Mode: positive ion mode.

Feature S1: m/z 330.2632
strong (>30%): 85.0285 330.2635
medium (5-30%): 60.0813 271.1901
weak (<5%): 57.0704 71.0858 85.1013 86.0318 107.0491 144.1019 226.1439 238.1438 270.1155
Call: CAR 11:0, C18H35NO4, [M+H]+; acylcarnitine by its class-specific fragments. Branching and the place of the chain on the backbone are not determined. RT 253 s.
Fragment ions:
60.0813: C3H10N+
85.0285: C4H5O2+
85.1013: C6H13+
271.1901: C15H27O4+
330.2635: C18H36NO4+ (precursor)

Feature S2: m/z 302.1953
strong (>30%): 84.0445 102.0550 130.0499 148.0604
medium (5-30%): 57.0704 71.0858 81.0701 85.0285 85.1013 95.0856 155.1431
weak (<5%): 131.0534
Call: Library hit: Glu-C10:0; C15H27NO5; [M+H]+; CCCCCCCCCC(=O)NC(CCC(=O)O)C(=O)O. RT 253 s.
Fragment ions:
57.0704: C4H9+ (piece *CCCC)
71.0858: C5H11+ (piece *CCCCC)
81.0701: C6H9+
84.0445: C4H6NO+
85.1013: C6H13+ (piece *CCCCCC)
95.0856: C7H11+
102.0550: C4H8NO2+
130.0499: C5H8NO3+
148.0604: C5H10NO4+ (piece *NC(CCC(=O)O)C(=O)O)
155.1431: C10H19O+ (piece *C(=O)CCCCCCCCC)

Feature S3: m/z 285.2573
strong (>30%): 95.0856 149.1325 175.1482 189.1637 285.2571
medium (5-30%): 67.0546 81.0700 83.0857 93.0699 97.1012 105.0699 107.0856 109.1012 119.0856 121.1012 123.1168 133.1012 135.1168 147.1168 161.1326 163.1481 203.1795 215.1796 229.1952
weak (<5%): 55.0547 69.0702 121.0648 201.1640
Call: Ion formula C21H33+; adduct and structure open. RT 260 s.
Structure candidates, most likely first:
pregnanediol, CC(O)C1CCC2C3CCC4CC(O)CCC4(C)C3CCC12C as [M+H-2H2O]+: 30%
C=C1CCC(=CC=C2CCCC3(C)C(C)CCC23)CC1C as [M+H]+: 6%
bolasterone m, CC1CC2CC(O)CCC2(C)C2CCC3(C)C(CCC3(C)O)C12 as [M+H-2H2O]+: 3%
something else: 61%
Fragment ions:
55.0547: C4H7+
67.0546: C5H7+
69.0702: C5H9+
81.0700: C6H9+
83.0857: C6H11+
93.0699: C7H9+
95.0856: C7H11+
97.1012: C7H13+
105.0699: C8H9+
107.0856: C8H11+
109.1012: C8H13+
119.0856: C9H11+
121.1012: C9H13+
123.1168: C9H15+
133.1012: C10H13+
135.1168: C10H15+
147.1168: C11H15+
149.1325: C11H17+
161.1326: C12H17+
163.1481: C12H19+
175.1482: C13H19+
189.1637: C14H21+
201.1640: C15H21+
203.1795: C15H23+
215.1796: C16H23+
229.1952: C17H25+
285.2571: C21H33+ (precursor)

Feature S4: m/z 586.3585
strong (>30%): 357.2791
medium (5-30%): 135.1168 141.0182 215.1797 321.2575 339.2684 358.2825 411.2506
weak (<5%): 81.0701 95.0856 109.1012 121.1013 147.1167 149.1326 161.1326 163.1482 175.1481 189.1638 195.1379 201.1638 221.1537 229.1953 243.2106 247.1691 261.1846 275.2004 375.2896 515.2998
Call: C30H52NO10+; most likely C30H48O10 as [M+NH4]+. No structure assigned. RT 257 s.
Structure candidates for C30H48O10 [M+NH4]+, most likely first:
CC(CCC(=O)O)C1CCC2C3C(O)CC4CC(OC5OC(C(=O)O)C(O)C(O)C5O)CCC4(C)C3CCC12C: 14%
chenodeoxycholoyl-24-O-(beta-glucuronate), CC(CCC(=O)OC1OC(C(=O)O)C(O)C(O)C1O)C1CCC2C3C(O)CC4CC(O)CCC4(C)C3CCC12C: 11%
hyodeoxycholate 6-O-(beta-glucuronate), CC(CCC(=O)O)C1CCC2C3CC(OC4OC(C(=O)O)C(O)C(O)C4O)C4CC(O)CCC4(C)C3CCC12C: 6%
deoxycholic acid 3-glucuronide, CC(CCC(=O)O)C1CCC2C3CCC4CC(OC5OC(C(=O)O)C(O)C(O)C5O)CCC4(C)C3CC(O)C12C: 5%
something else: 64%
Fragment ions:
81.0701: C6H9+
135.1168: C10H15+
141.0182: C6H5O4+
149.1326: C11H17+
161.1326: C12H17+
195.1379: C12H19O2+
215.1797: C16H23+
221.1537: C14H21O2+
247.1691: C16H23O2+
321.2575: C24H33+
357.2791: C24H37O2+

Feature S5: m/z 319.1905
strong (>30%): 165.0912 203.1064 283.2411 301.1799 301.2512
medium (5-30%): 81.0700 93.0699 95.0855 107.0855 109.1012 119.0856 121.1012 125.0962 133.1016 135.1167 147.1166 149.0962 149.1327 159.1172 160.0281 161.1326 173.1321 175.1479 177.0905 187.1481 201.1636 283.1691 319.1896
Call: Ion formula C19H27O4+; adduct and structure open. RT 261 s.
Fragment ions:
81.0700: C6H9+
93.0699: C7H9+
95.0855: C7H11+
107.0855: C8H11+
109.1012: C8H13+
119.0856: C9H11+
121.1012: C9H13+
125.0962: C8H13O+
133.1016: C10H13+
135.1167: C10H15+
147.1166: C11H15+
149.0962: C10H13O+
149.1327: C11H17+
159.1172: C12H15+
161.1326: C12H17+
165.0912: C10H13O2+
173.1321: C13H17+
175.1479: C13H19+
177.0905: C11H13O2+
187.1481: C14H19+
201.1636: C15H21+
203.1064: C13H15O2+
283.1691: C19H23O2+
301.1799: C19H25O3+
319.1896: C19H27O4+ (precursor)

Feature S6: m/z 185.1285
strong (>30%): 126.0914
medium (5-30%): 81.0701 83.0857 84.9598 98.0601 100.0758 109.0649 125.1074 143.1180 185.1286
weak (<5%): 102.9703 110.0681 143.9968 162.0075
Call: Tentative composition C9H17N2O2+. RT 262 s.
Fragment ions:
81.0701: C6H9+
83.0857: C6H11+
98.0601: C5H8NO+
100.0758: C5H10NO+
109.0649: C7H9O+
125.1074: C7H13N2+
126.0914: C7H12NO+
143.1180: C7H15N2O+
185.1286: C9H17N2O2+ (precursor)

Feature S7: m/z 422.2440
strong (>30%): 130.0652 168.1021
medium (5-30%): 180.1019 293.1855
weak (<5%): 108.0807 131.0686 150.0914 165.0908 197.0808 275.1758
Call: C25H32N3O3+; most likely C25H31N3O3 as [M+H]+. No structure assigned. RT 255 s.
Fragment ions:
108.0807: C7H10N+
130.0652: C9H8N+
150.0914: C9H12NO+
168.1021: C9H14NO2+
180.1019: C10H14NO2+
293.1855: C16H25N2O3+

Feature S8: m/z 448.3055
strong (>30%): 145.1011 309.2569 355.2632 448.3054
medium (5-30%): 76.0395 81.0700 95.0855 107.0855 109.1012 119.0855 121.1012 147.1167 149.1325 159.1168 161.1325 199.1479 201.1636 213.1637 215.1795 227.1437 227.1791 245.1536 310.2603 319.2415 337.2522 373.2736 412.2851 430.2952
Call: Ion formula C26H42NO5+; adduct and structure open. Class: Steroids and steroid derivatives. RT 249 s.
Fragment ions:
76.0395: C2H6NO2+
81.0700: C6H9+
95.0855: C7H11+
107.0855: C8H11+
109.1012: C8H13+
119.0855: C9H11+
121.1012: C9H13+
145.1011: C11H13+
147.1167: C11H15+
149.1325: C11H17+
159.1168: C12H15+
161.1325: C12H17+
199.1479: C15H19+
201.1636: C15H21+
213.1637: C16H21+
215.1795: C16H23+
227.1437: C16H19O+
227.1791: C17H23+
245.1536: C16H21O2+
309.2569: C23H33+
319.2415: C24H31+
337.2522: C24H33O+
355.2632: C24H35O2+
373.2736: C24H37O3+
412.2851: C26H38NO3+
430.2952: C26H40NO4+
448.3054: C26H42NO5+ (precursor)

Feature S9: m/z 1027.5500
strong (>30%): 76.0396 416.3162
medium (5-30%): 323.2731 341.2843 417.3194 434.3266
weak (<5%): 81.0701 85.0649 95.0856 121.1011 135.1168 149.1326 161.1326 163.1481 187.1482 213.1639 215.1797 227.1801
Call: Unassigned. RT 255 s.

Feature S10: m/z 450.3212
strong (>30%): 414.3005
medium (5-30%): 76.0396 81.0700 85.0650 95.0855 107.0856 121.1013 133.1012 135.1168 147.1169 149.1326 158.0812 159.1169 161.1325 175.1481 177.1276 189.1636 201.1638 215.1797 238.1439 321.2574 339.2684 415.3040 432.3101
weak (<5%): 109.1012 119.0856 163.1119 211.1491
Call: [M+H]+ of Glycoursodeoxycholic acid (C26H43NO5); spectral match. CC(CCC(=O)NCC(=O)O)C1CCC2C3C(O)CC4CC(O)CCC4(C)C3CCC12C The spectrum does not separate it from glycodeoxycholic acid (CC(CCC(=O)NCC(=O)O)C1CCC2C3CCC4CC(O)CCC4(C)C3CC(O)C12C). Class: Steroids and steroid derivatives. RT 263 s.
Fragment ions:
76.0396: C2H6NO2+
81.0700: C6H9+
85.0650: C5H9O+
95.0855: C7H11+
107.0856: C8H11+
109.1012: C8H13+
119.0856: C9H11+
121.1013: C9H13+
133.1012: C10H13+
135.1168: C10H15+
147.1169: C11H15+
149.1326: C11H17+
158.0812: C7H12NO3+
159.1169: C12H15+
161.1325: C12H17+
163.1119: C11H15O+
175.1481: C13H19+
177.1276: C12H17O+
189.1636: C14H21+
201.1638: C15H21+
211.1491: C16H19+
215.1797: C16H23+
238.1439: C13H20NO3+
321.2574: C24H33+
339.2684: C24H35O+
414.3005: C26H40NO3+
432.3101: C26H42NO4+

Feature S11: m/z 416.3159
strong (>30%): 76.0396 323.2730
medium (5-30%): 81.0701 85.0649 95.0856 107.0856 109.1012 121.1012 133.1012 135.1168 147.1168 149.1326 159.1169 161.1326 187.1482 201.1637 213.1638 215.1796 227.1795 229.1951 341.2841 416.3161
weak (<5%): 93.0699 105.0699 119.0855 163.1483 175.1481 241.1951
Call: Ion formula C26H42NO3+; adduct and structure open. RT 255 s.
Fragment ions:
76.0396: C2H6NO2+
81.0701: C6H9+
85.0649: C5H9O+
93.0699: C7H9+
95.0856: C7H11+
105.0699: C8H9+
107.0856: C8H11+
109.1012: C8H13+
119.0855: C9H11+
121.1012: C9H13+
133.1012: C10H13+
135.1168: C10H15+
147.1168: C11H15+
149.1326: C11H17+
159.1169: C12H15+
161.1326: C12H17+
163.1483: C12H19+
175.1481: C13H19+
187.1482: C14H19+
201.1637: C15H21+
213.1638: C16H21+
215.1796: C16H23+
227.1795: C17H23+
229.1951: C17H25+
241.1951: C18H25+
323.2730: C24H35+
341.2841: C24H37O+
416.3161: C26H42NO3+ (precursor)

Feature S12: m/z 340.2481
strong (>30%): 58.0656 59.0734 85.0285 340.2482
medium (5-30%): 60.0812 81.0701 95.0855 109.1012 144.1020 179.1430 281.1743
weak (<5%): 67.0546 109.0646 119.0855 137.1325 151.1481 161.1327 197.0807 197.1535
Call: [M+H]+ of CAR 12:2, C19H33NO4 (rule-based lipid annotation). RT 258 s.
Fragment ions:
58.0656: C3H8N+
60.0812: C3H10N+
81.0701: C6H9+
85.0285: C4H5O2+
95.0855: C7H11+
109.1012: C8H13+
137.1325: C10H17+
144.1020: C7H14NO2+
151.1481: C11H19+
179.1430: C12H19O+
197.1535: C12H21O2+
281.1743: C16H25O4+
340.2482: C19H34NO4+ (precursor)

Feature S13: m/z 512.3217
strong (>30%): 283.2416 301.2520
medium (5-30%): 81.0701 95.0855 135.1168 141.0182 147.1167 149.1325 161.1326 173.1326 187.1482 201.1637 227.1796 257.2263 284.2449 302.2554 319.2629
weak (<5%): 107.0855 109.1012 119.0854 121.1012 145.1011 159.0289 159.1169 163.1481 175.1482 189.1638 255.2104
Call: C27H46NO8+; most likely C27H42O8 as [M+NH4]+. No structure assigned. Class: Steroids and steroid derivatives. RT 258 s.
Structure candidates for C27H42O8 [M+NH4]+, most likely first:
CC(=O)C1CCC2C3CCC4CC(OC5OC(C(=O)O)C(O)C(O)C5O)CCC4(C)C3CCC12C (in silico): 19%
something else: 81%
Fragment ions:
81.0701: C6H9+
95.0855: C7H11+
109.1012: C8H13+
121.1012: C9H13+
135.1168: C10H15+
141.0182: C6H5O4+
147.1167: C11H15+
149.1325: C11H17+
161.1326: C12H17+
163.1481: C12H19+
173.1326: C13H17+
175.1482: C13H19+
187.1482: C14H19+
201.1637: C15H21+
227.1796: C17H23+
257.2263: C19H29+
283.2416: C21H31+
301.2520: C21H33O+
319.2629: C21H35O2+

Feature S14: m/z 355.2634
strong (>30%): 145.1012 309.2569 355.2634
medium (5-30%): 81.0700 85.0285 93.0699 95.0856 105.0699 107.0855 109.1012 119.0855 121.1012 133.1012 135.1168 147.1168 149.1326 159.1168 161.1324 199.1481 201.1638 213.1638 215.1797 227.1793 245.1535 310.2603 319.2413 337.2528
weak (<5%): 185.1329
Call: Ion formula C24H35O2+; adduct and structure open. Class: Steroids and steroid derivatives. RT 249 s.
Fragment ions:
81.0700: C6H9+
85.0285: C4H5O2+
93.0699: C7H9+
95.0856: C7H11+
105.0699: C8H9+
107.0855: C8H11+
109.1012: C8H13+
119.0855: C9H11+
121.1012: C9H13+
133.1012: C10H13+
135.1168: C10H15+
145.1012: C11H13+
147.1168: C11H15+
149.1326: C11H17+
159.1168: C12H15+
161.1324: C12H17+
185.1329: C14H17+
199.1481: C15H19+
201.1638: C15H21+
213.1638: C16H21+
215.1797: C16H23+
227.1793: C17H23+
245.1535: C16H21O2+
309.2569: C23H33+
319.2413: C24H31+
337.2528: C24H33O+
355.2634: C24H35O2+ (precursor)

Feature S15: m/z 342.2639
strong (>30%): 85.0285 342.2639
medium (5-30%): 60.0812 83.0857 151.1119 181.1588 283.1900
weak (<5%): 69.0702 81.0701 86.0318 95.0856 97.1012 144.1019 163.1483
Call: acylcarnitine; CAR 12:1; C19H35NO4; [M+H]+. RT 260 s.
Fragment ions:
60.0812: C3H10N+
83.0857: C6H11+
85.0285: C4H5O2+
151.1119: C10H15O+
181.1588: C12H21O+
283.1900: C16H27O4+
342.2639: C19H36NO4+ (precursor)

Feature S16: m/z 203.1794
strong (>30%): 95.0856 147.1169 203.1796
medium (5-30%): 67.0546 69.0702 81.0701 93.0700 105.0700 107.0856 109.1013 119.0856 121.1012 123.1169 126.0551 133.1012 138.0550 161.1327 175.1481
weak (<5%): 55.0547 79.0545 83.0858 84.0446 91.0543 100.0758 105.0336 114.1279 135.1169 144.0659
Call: Ion formula C15H23+; adduct and structure open. RT 257 s.
Fragment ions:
55.0547: C4H7+
67.0546: C5H7+
69.0702: C5H9+
79.0545: C6H7+
81.0701: C6H9+
83.0858: C6H11+
91.0543: C7H7+
93.0700: C7H9+
95.0856: C7H11+
105.0700: C8H9+
107.0856: C8H11+
109.1013: C8H13+
119.0856: C9H11+
121.1012: C9H13+
123.1169: C9H15+
133.1012: C10H13+
135.1169: C10H15+
147.1169: C11H15+
161.1327: C12H17+
175.1481: C13H19+
203.1796: C15H23+ (precursor)

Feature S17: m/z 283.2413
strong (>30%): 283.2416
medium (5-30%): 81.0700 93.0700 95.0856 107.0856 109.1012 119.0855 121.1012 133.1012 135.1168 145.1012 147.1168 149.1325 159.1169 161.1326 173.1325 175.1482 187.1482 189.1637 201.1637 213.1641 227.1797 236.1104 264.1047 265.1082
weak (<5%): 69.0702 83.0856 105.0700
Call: Ion formula C21H31+; adduct and structure open. RT 258 s.
Structure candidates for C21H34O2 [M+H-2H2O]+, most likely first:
C=CC1CCC2C3C(O)CC4CC(O)CCC4(C)C3CCC12C: 13%
C=CC1CCC2C3CCC4CC(O)CCC4(C)C3CC(O)C12C: 9%
something else: 78%
Fragment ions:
69.0702: C5H9+
81.0700: C6H9+
83.0856: C6H11+
93.0700: C7H9+
95.0856: C7H11+
105.0700: C8H9+
107.0856: C8H11+
109.1012: C8H13+
119.0855: C9H11+
121.1012: C9H13+
133.1012: C10H13+
135.1168: C10H15+
145.1012: C11H13+
147.1168: C11H15+
149.1325: C11H17+
159.1169: C12H15+
161.1326: C12H17+
173.1325: C13H17+
175.1482: C13H19+
187.1482: C14H19+
189.1637: C14H21+
201.1637: C15H21+
213.1641: C16H21+
227.1797: C17H23+
283.2416: C21H31+ (precursor)

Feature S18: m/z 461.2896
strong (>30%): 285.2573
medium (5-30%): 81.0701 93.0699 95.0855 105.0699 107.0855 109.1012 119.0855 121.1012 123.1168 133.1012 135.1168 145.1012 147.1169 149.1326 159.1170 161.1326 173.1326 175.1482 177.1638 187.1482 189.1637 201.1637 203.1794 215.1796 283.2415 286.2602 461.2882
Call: Ion formula C27H41O6+; adduct and structure open. Class: Steroids and steroid derivatives. RT 250 s.
Structure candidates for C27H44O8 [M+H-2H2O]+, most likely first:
Pregnanediol glucuronide, CC(O)C1CCC2C3CCC4CC(OC5OC(C(=O)O)C(O)C(O)C5O)CCC4(C)C3CCC12C: 27%
something else: 73%
Fragment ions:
81.0701: C6H9+
93.0699: C7H9+
95.0855: C7H11+
105.0699: C8H9+
107.0855: C8H11+
109.1012: C8H13+
119.0855: C9H11+
121.1012: C9H13+
123.1168: C9H15+
133.1012: C10H13+
135.1168: C10H15+
145.1012: C11H13+
147.1169: C11H15+
149.1326: C11H17+
159.1170: C12H15+
161.1326: C12H17+
173.1326: C13H17+
175.1482: C13H19+
177.1638: C13H21+
187.1482: C14H19+
189.1637: C14H21+
201.1637: C15H21+
203.1794: C15H23+
215.1796: C16H23+
283.2415: C21H31+
285.2573: C21H33+
461.2882: C27H41O6+ (precursor)

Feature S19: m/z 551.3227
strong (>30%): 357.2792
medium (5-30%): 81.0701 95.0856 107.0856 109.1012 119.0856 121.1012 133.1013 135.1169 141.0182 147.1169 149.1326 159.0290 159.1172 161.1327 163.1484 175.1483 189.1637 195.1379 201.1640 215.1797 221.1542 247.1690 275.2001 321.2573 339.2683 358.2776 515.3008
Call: Ion formula C30H47O9+; adduct and structure open. Class: Steroids and steroid derivatives. RT 259 s.
Fragment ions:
81.0701: C6H9+
95.0856: C7H11+
107.0856: C8H11+
109.1012: C8H13+
119.0856: C9H11+
121.1012: C9H13+
133.1013: C10H13+
135.1169: C10H15+
141.0182: C6H5O4+
147.1169: C11H15+
149.1326: C11H17+
159.0290: C6H7O5+
159.1172: C12H15+
161.1327: C12H17+
163.1484: C12H19+
175.1483: C13H19+
189.1637: C14H21+
195.1379: C12H19O2+
201.1640: C15H21+
215.1797: C16H23+
221.1542: C14H21O2+
247.1690: C16H23O2+
275.2001: C18H27O2+
321.2573: C24H33+
339.2683: C24H35O+
357.2792: C24H37O2+
515.3008: C30H43O7+

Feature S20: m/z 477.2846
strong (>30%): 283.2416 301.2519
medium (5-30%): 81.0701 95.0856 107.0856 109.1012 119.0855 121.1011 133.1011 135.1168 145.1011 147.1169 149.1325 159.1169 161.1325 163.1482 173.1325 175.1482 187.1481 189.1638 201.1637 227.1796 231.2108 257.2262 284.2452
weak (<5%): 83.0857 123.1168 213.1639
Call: Tentative composition C27H41O7+. RT 258 s.
Fragment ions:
81.0701: C6H9+
95.0856: C7H11+
107.0856: C8H11+
109.1012: C8H13+
119.0855: C9H11+
121.1011: C9H13+
133.1011: C10H13+
135.1168: C10H15+
145.1011: C11H13+
147.1169: C11H15+
149.1325: C11H17+
159.1169: C12H15+
161.1325: C12H17+
163.1482: C12H19+
173.1325: C13H17+
175.1482: C13H19+
187.1481: C14H19+
189.1638: C14H21+
201.1637: C15H21+
213.1639: C16H21+
227.1796: C17H23+
231.2108: C17H27+
257.2262: C19H29+
283.2416: C21H31+
301.2519: C21H33O+

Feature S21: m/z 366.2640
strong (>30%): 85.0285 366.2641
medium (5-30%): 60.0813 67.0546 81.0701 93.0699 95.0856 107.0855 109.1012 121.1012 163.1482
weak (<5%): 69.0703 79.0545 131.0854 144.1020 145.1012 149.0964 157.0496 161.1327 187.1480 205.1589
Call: CAR 14:3, C21H35NO4, [M+H]+; acylcarnitine by its class-specific fragments. RT 264 s.
Fragment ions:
60.0813: C3H10N+
67.0546: C5H7+
81.0701: C6H9+
85.0285: C4H5O2+
93.0699: C7H9+
95.0856: C7H11+
107.0855: C8H11+
109.1012: C8H13+
121.1012: C9H13+
144.1020: C7H14NO2+
157.0496: C7H9O4+
163.1482: C12H19+
187.1480: C14H19+
366.2641: C21H36NO4+ (precursor)

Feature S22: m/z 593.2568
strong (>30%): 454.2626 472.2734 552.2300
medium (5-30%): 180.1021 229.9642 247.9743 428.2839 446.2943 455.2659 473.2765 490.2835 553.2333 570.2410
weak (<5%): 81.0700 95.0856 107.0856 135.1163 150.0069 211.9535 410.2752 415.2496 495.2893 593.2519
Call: Not annotated. RT 253 s.

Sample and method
Organism or sample type: Homo sapiens
MS platform: Q Exactive
Material: urine
Extract: methanol
Method: C18 positive ESI, Q Exactive
Clinical group: healthy
Data set: Amerindians UrbanizationGradient
